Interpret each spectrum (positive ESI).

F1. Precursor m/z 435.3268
- HIGH [>30%]: 435.328 [C30H43O2+ (precursor)]
- MID [10-30%]: 69.071 [C5H9+],81.071 [C6H9+],93.071 [C7H9+],95.086 [C7H11+],107.086 [C8H11+],109.102 [C8H13+],119.086 [C9H11+],133.102 [C10H13+],135.117 [C10H15+],145.102 [C11H13+],147.117 [C11H15+],161.133 [C12H17+],199.149 [C15H19+],389.323 [C29H41+ loss of CH2O2]
- LOW [<10%]: 67.055 [C5H7+],105.071 [C8H9+],121.102,149.133 [C11H17+],157.101 [C12H13+],159.118 [C12H15+],171.117 [C13H15+],197.133 [C15H17+],223.150 [C17H19+],339.233 [C23H31O2+ loss of C7H12],382.660,382.701,417.314 [C30H41O+ loss of H2O]
-> Composition C30H43O2+; not identified further. Likely class: Prenol lipids. (p = 1.00). tR 264 s.

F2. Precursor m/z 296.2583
- HIGH [>30%]: 67.055 [C5H7+],69.071 [C5H9+],81.071 [C6H9+],83.086 [C6H11+],93.070 [C7H9+],95.086 [C7H11+],107.086 [C8H11+],121.101,135.117 [C10H15+],153.127 [C10H17O+],279.232 [C18H31O2+ loss of NH3],296.259 [C18H34NO2+ (precursor)]
- MID [10-30%]: 55.019 [C3H3O+],55.055 [C4H7+],57.071 [C4H9+],71.086 [C5H11+],79.055 [C6H7+],97.102 [C7H13+],109.101 [C8H13+],123.117 [C9H15+],141.127 [C9H17O+],149.132 [C11H17+],183.138 [C11H19O2+],233.226 [C17H29+ loss of CH5NO2],243.210 [C18H27+ loss of 2 H2O + NH3],251.237 [C17H31O+ loss of CH3NO],261.221 [C18H29O+ loss of H2O + NH3]
- LOW [<10%]: 135.080 [C9H11O+]
-> Composition C18H34NO2+; not identified further. (p = 0.99). tR 272 s.

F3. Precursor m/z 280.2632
- HIGH [>30%]: 67.055 [C5H7+],69.071 [C5H9+],81.071 [C6H9+],95.086 [C7H11+],96.089,109.102 [C8H13+]
- MID [10-30%]: 55.055 [C4H7+],57.071 [C4H9+],68.058,79.055 [C6H7+],82.074,83.086 [C6H11+],93.070 [C7H9+],97.102 [C7H13+],107.086 [C8H11+],110.105,119.086 [C9H11+],121.101,123.117 [C9H15+],133.101 [C10H13+],137.132 [C10H17+],245.226 [C18H29+ loss of H2O + NH3],263.236 [C18H31O+ loss of NH3],280.264 [C18H34NO+ (precursor)]
- LOW [<10%]: 71.086 [C5H11+],124.120,135.117 [C10H15+],147.117 [C11H15+]
-> Ion formula probably C18H34NO+. (p = 0.80). tR 272 s.

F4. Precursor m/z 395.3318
- HIGH [>30%]: 81.071 [C6H9+],95.086 [C7H11+],107.086 [C8H11+],109.102 [C8H13+],121.102,135.117 [C10H15+],137.133 [C10H17+],147.117 [C11H15+],149.133 [C11H17+],191.180 [C14H23+],205.195 [C15H25+],395.334 [C28H43O+ (precursor)]
- MID [10-30%]: 93.071 [C7H9+],105.071 [C8H9+],119.086 [C9H11+],123.117 [C9H15+],131.086 [C10H11+],133.102 [C10H13+],145.102 [C11H13+],159.117 [C12H15+],161.133 [C12H17+],163.148 [C12H19+],173.133 [C13H17+],185.132 [C14H17+],187.148 [C14H19+],203.144 [C14H19O+],203.180 [C15H23+],377.323 [C28H41+ loss of H2O]
-> Level 4: C28H43O+. tR 265 s.

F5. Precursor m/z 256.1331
- HIGH [>30%]: 105.034 [C7H5O+],117.070 [C9H9+]
- MID [10-30%]: 91.055 [C7H7+],134.097 [C9H12N+],238.123 [C16H16NO+ loss of H2O],256.134 [C16H18NO2+ (precursor)]
- LOW [<10%]: 95.050,122.060,239.107 [C16H15O2+ loss of NH3]
-> Composition C16H18NO2+; not identified further. (p = 1.00). tR 257 s.

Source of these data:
Source: Tabernaemontana crassa
Mass spectrometer: Q Exactive
Run details: extract: ethyl acetate (100%); material: leaves; method: Q Exactive, reverse phase C18, ESI positive
Title: sdiv ecometabolomics toydataset
Accession: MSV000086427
